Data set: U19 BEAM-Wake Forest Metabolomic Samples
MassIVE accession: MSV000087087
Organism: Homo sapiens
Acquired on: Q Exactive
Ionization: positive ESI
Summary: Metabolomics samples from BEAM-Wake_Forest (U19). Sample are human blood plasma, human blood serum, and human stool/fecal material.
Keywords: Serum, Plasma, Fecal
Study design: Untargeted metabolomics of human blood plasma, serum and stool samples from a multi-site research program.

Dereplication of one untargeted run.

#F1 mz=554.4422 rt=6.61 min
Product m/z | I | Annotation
57.0703 | 15 | C4H9+
67.0546 | 25 | C5H7+
69.0703 | 25 | C5H9+
71.0858 | 12 | C5H11+
81.0700 | 40 | C6H9+
83.0858 | 25 | C6H11+
93.0701 | 20 | C7H9+
95.0855 | 100 | C7H11+
101.0598 | 13 | C5H9O2+
109.1016 | 29 | C8H13+
111.0444 | 30 | C6H7O2+
113.0965 | 24 | C7H13O+
121.1013 | 36 | C9H13+
123.1173 | 18 | C9H15+
129.0551 | 19 | C6H9O3+
133.1016 | 12 | C10H13+
139.1120 | 12 | C9H15O+
311.2952 | 13 | C20H39O2+
Assignment: Formula C32H56O6 ([M+NH4]+), rings plus double bonds: 5. No structure assigned.

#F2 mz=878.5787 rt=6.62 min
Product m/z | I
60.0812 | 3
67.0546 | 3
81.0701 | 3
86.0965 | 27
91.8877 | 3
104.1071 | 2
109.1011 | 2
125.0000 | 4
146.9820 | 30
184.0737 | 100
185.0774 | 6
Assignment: Not annotated.

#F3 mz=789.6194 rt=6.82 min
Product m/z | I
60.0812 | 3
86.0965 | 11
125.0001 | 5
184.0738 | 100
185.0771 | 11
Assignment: Not annotated.

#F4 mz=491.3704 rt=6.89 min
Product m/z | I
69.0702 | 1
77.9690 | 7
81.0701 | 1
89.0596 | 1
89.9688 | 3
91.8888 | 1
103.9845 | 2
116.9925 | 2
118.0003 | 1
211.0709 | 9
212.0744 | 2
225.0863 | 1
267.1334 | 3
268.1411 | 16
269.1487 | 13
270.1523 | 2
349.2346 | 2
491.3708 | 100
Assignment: Not annotated.

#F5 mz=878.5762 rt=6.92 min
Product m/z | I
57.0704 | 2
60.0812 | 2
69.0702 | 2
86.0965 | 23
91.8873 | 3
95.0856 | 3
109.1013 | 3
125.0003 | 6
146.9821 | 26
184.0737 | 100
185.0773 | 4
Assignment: Unassigned.

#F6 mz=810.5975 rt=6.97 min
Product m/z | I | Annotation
55.0548 | 2 | 
57.0704 | 5 | 
67.0546 | 3 | 
69.0702 | 4 | 
71.0733 | 4 | 
71.0859 | 4 | C5H11+
81.0700 | 5 | C6H9+
83.0857 | 4 | C6H11+
85.1013 | 2 | 
86.0965 | 60 | C5H12N+
87.0999 | 3 | 
95.0856 | 6 | C7H11+
97.1012 | 3 | C7H13+
109.1013 | 4 | C8H13+
146.9820 | 100 | C2H5NaO4P+
147.9853 | 3 | 
184.0737 | 19 | 
627.5311 | 3 | 
Assignment: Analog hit: PC 34:1 | [M+Na]+ | delta +28.0313 | +C2H4. Ion C44H86NNaO8P+, neutral C44H86NO8P. Likely change: C2H4 more (chain two carbons longer, or two methyls). Treat the relationship as a lead only.

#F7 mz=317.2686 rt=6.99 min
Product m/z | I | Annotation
57.0704 | 50 | C4H9+
59.0496 | 100 | C3H7O+
71.0859 | 65 | C5H11+
83.0858 | 17 | C6H11+
85.1013 | 24 | C6H13+
91.8869 | 15 | 
91.8896 | 14 | 
95.0856 | 17 | C7H11+
97.0649 | 53 | C6H9O+
97.1013 | 20 | C7H13+
99.0441 | 21 | C5H7O2+
101.0599 | 34 | C5H9O2+
109.0650 | 15 | C7H9O+
109.1014 | 25 | C8H13+
113.0598 | 15 | C6H9O2+
115.0757 | 25 | C6H11O2+
155.1068 | 19 | C9H15O2+
169.0863 | 29 | 
Assignment: Likely formula C18H36O4 ([M+H]+, ion C18H37O4+). (p = 0.92)

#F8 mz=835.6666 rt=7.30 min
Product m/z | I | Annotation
52.9494 | 2 | 
52.9507 | 3 | 
56.9537 | 3 | 
71.0734 | 9 | 
72.0904 | 3 | 
86.0965 | 100 | C5H12N+
87.0999 | 4 | 
91.8887 | 4 | 
95.0856 | 6 | C7H11+
103.0660 | 3 | 
146.9820 | 86 | C2H5NaO4P+
184.0738 | 14 | 
221.2209 | 3 | 
251.7512 | 3 | 
287.8146 | 3 | 
335.2152 | 4 | 
374.3191 | 4 | 
652.6005 | 7 | C42H79NNaO2+
Assignment: Likely formula C47H93N2O6P ([M+Na]+, ion C47H93N2NaO6P+). Likely class: Sphingolipids. (p = 0.94)

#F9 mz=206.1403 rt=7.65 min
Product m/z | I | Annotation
73.0651 | 36 | 
95.0605 | 28 | C5H7N2+
109.0762 | 28 | C6H9N2+ (C4H7N3 lost)
112.0872 | 27 | C5H10N3+ (C5H6N2 lost)
122.0714 | 40 | C6H8N3+ (C4H8N2 lost)
123.0918 | 26 | C7H11N2+ (C3H5N3 lost)
124.0871 | 42 | C6H10N3+ (C4H6N2 lost)
136.0874 | 29 | C7H10N3+ (C3H6N2 lost)
137.0826 | 100 | C6H9N4+ (C4H7N lost)
148.0872 | 31 | C8H10N3+ (C2H6N2 lost)
150.1030 | 31 | C8H12N3+ (C2H4N2 lost)
163.0979 | 31 | C8H11N4+ (C2H5N lost)
164.0931 | 50 | C7H10N5+ (C3H6 lost)
165.0773 | 30 | 
165.1139 | 70 | C8H13N4+ (C2H3N lost)
179.0926 | 39 | 
189.1138 | 26 | C10H13N4+ (NH3 lost)
206.1404 | 59 | precursor
Assignment: Tentative composition C10H16N5+. (p = 0.68)

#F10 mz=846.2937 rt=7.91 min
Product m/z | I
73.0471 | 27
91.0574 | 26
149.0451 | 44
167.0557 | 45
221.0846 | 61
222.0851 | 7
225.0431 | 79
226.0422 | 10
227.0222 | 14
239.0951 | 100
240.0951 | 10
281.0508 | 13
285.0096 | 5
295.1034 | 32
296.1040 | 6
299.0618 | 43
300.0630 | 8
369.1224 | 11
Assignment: Not annotated.

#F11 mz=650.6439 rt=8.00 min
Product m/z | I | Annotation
60.0449 | 2 | 
81.0701 | 3 | 
121.1012 | 3 | 
135.1177 | 2 | 
139.9362 | 2 | 
252.2689 | 9 | C17H34N+
264.2686 | 100 | C18H34N+
265.2719 | 18 | 
278.2830 | 3 | 
282.2787 | 11 | C18H36NO+
283.2833 | 3 | 
410.1843 | 3 | 
567.3372 | 2 | 
Assignment: Lipid: Cer 18:1;O2/24:0 (C42H83NO3, [M+H]+).

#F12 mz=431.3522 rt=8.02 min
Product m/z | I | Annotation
57.0704 | 23 | C4H9+
71.0858 | 18 | C5H11+
81.0701 | 8 | C6H9+
85.1013 | 9 | C6H13+
90.9767 | 22 | 
95.0856 | 8 | C7H11+
151.0756 | 22 | C9H11O2+
158.9642 | 13 | 
165.0548 | 10 | C9H9O3+
165.0913 | 15 | C10H13O2+
167.0705 | 100 | C9H11O3+
168.0738 | 9 | 
189.0915 | 7 | C12H13O2+
193.0865 | 10 | C11H13O3+
207.1021 | 14 | C12H15O3+
221.1178 | 7 | C13H17O3+
226.9515 | 10 | 
431.3526 | 17 | precursor
Assignment: Ion formula C28H47O3+; adduct and structure open. (p = 0.99)

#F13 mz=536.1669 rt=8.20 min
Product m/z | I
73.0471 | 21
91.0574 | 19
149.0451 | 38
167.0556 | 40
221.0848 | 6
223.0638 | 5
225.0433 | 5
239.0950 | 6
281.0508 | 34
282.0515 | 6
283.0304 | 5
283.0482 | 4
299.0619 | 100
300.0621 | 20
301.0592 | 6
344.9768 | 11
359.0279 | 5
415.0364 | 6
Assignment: Not annotated.

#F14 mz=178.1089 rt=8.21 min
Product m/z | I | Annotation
68.0498 | 9 | C4H6N+
81.0449 | 6 | C4H5N2+ (C4H7N3 lost)
95.0605 | 27 | C5H7N2+ (C3H5N3 lost)
96.0557 | 10 | C4H6N3+ (C4H6N2 lost)
97.0762 | 9 | C5H9N2+ (C3H3N3 lost)
109.0763 | 7 | C6H9N2+ (C2H3N3 lost)
110.0715 | 14 | C5H8N3+ (C3H4N2 lost)
111.0918 | 7 | C6H11N2+ (C2HN3 lost)
112.0871 | 6 | C5H10N3+ (C3H2N2 lost)
120.0558 | 7 | C6H6N3+ (C2H6N2 lost)
121.0764 | 5 | C7H9N2+ (CH3N3 lost)
122.0714 | 7 | C6H8N3+ (C2H4N2 lost)
136.0873 | 27 | C7H10N3+ (CH2N2 lost)
137.0826 | 100 | C6H9N4+ (C2H3N lost)
138.1030 | 15 | C7H12N3+ (CN2 lost)
161.0822 | 13 | C8H9N4+ (NH3 lost)
162.1025 | 8 | 
178.1092 | 21 | precursor
Assignment: Ion formula C8H12N5+; adduct and structure open. (p = 1.00)
